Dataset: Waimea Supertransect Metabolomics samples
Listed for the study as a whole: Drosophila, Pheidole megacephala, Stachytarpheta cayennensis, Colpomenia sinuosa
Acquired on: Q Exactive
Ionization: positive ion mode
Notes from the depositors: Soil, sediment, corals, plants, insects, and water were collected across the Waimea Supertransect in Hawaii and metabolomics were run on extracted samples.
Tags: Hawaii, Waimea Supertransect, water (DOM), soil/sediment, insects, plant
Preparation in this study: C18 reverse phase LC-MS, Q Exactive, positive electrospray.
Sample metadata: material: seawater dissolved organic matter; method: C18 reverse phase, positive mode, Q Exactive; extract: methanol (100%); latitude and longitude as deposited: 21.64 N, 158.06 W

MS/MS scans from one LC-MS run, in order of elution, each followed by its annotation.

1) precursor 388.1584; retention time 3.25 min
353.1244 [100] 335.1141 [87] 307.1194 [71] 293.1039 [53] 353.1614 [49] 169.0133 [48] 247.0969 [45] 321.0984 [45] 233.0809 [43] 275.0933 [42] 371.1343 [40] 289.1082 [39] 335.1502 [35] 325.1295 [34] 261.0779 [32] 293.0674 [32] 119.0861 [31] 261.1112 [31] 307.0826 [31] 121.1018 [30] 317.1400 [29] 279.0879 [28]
Peaks explained: 353.1244 C17H21O8+, 335.1141 C17H19O7+, 307.1194 C16H19O6+, 293.1039 C15H17O6+. Likely formula C17H22O9 ([M+NH4]+, ion C17H26NO9+).

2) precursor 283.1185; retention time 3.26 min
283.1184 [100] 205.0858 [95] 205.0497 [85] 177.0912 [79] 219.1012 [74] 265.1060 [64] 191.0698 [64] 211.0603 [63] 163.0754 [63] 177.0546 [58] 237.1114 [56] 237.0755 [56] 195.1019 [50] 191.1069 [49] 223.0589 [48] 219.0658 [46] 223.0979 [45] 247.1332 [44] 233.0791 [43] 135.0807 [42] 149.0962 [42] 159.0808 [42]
Assigned ions: 205.0858 C12H13O3+, 205.0497 C11H9O4+, 177.0912 C11H13O2+. Ion formula C14H19O6+; adduct and structure open.

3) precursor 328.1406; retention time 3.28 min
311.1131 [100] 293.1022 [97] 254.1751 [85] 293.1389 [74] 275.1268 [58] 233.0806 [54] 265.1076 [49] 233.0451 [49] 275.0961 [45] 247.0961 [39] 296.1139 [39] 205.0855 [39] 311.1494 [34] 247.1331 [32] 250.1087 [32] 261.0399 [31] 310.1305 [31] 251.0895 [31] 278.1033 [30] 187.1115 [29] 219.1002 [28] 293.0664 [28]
Fragments: 311.1131 C15H19O7+, 293.1022 C15H17O6+. Ion formula C15H22NO7+; adduct and structure open.

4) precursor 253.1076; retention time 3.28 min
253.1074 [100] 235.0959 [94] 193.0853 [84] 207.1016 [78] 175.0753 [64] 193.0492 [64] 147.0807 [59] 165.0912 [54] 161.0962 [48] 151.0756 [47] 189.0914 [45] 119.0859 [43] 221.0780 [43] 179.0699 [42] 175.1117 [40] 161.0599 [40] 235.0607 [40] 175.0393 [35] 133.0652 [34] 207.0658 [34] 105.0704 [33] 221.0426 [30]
Peaks explained: 235.0959 C13H15O4+, 207.1016 C12H15O3+, 175.0753 C11H11O2+. Ion formula C13H17O5+; adduct and structure open.

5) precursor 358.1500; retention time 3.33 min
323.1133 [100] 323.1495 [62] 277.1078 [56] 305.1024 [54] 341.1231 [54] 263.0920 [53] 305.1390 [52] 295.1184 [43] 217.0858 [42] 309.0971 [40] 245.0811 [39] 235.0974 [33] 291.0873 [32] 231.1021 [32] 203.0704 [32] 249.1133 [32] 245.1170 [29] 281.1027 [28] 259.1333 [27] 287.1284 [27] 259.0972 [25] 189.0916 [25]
Likely formula C16H20O8 ([M+NH4]+, ion C16H24NO8+).

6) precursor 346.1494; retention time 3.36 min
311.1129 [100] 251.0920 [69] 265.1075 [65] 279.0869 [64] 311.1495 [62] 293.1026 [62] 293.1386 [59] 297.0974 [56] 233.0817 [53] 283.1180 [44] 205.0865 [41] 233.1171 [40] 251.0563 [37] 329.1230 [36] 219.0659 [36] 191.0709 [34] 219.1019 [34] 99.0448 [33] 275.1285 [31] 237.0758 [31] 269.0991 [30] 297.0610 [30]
Peaks explained: 311.1129 C15H19O7+, 265.1075 C14H17O5+, 251.0920 C13H15O5+. Likely formula C15H20O8 ([M+NH4]+, ion C15H24NO8+).

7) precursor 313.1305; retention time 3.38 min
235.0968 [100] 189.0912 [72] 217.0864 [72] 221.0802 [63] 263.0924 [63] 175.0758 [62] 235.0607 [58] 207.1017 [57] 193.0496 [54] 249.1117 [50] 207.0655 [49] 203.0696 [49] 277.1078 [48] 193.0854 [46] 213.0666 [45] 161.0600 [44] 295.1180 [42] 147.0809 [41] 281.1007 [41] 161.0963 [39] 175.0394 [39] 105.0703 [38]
Peaks explained: 263.0924 C14H15O5+, 235.0968 C13H15O4+, 235.0607 C12H11O5+, 217.0864 C13H13O3+, 189.0912 C12H13O2+, 175.0758 C11H11O2+. Likely formula C15H20O7 ([M+H]+, ion C15H21O7+).

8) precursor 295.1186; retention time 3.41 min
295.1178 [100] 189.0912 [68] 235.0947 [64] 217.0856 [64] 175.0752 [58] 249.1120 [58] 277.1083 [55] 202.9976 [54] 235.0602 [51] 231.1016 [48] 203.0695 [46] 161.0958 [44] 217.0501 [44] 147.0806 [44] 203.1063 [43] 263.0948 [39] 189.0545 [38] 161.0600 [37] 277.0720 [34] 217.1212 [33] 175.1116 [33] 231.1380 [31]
Peaks explained: 217.0856 C13H13O3+, 189.0912 C12H13O2+. Ion formula C15H19O6+; adduct and structure open.

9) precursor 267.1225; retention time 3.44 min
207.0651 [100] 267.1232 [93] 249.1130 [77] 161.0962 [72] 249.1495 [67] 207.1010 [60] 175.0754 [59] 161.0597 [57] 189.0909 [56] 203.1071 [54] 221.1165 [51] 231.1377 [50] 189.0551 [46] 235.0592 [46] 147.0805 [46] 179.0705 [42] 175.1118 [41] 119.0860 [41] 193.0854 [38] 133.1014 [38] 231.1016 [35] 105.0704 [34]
Fragment formulas: 249.1130 C14H17O4+, 207.0651 C11H11O4+, 161.0962 C11H13O+. Ion formula C14H19O5+; adduct and structure open.

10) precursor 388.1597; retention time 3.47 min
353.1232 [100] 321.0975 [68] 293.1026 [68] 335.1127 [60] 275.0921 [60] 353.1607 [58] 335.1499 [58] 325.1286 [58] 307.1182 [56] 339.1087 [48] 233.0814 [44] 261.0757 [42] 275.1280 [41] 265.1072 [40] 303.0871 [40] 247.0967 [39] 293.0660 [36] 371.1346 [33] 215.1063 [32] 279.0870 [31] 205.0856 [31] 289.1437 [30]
Fragments: 353.1232 C17H21O8+, 321.0975 C16H17O7+. Likely formula C17H22O9 ([M+NH4]+, ion C17H26NO9+). Class: Prenol lipids.

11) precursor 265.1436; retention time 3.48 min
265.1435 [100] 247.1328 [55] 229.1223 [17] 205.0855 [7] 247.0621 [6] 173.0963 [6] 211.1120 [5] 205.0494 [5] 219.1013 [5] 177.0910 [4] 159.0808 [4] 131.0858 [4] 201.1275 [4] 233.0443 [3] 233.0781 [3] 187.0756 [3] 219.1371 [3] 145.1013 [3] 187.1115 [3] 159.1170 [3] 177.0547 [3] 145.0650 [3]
Peaks explained: 247.1328 C15H19O3+, 229.1223 C15H17O2+, 205.0855 C12H13O3+, 173.0963 C12H13O+. Ion formula C15H21O4+; adduct and structure open.

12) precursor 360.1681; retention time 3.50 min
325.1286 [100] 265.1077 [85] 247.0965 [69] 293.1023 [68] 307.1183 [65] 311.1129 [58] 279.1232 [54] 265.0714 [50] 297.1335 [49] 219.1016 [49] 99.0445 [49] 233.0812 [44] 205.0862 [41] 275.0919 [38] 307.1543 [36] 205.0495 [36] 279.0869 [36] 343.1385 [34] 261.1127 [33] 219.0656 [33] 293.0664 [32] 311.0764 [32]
Fragment formulas: 325.1286 C16H21O7+, 293.1023 C15H17O6+, 265.1077 C14H17O5+, 247.0965 C14H15O4+. Likely formula C16H22O8 ([M+NH4]+, ion C16H26NO8+).
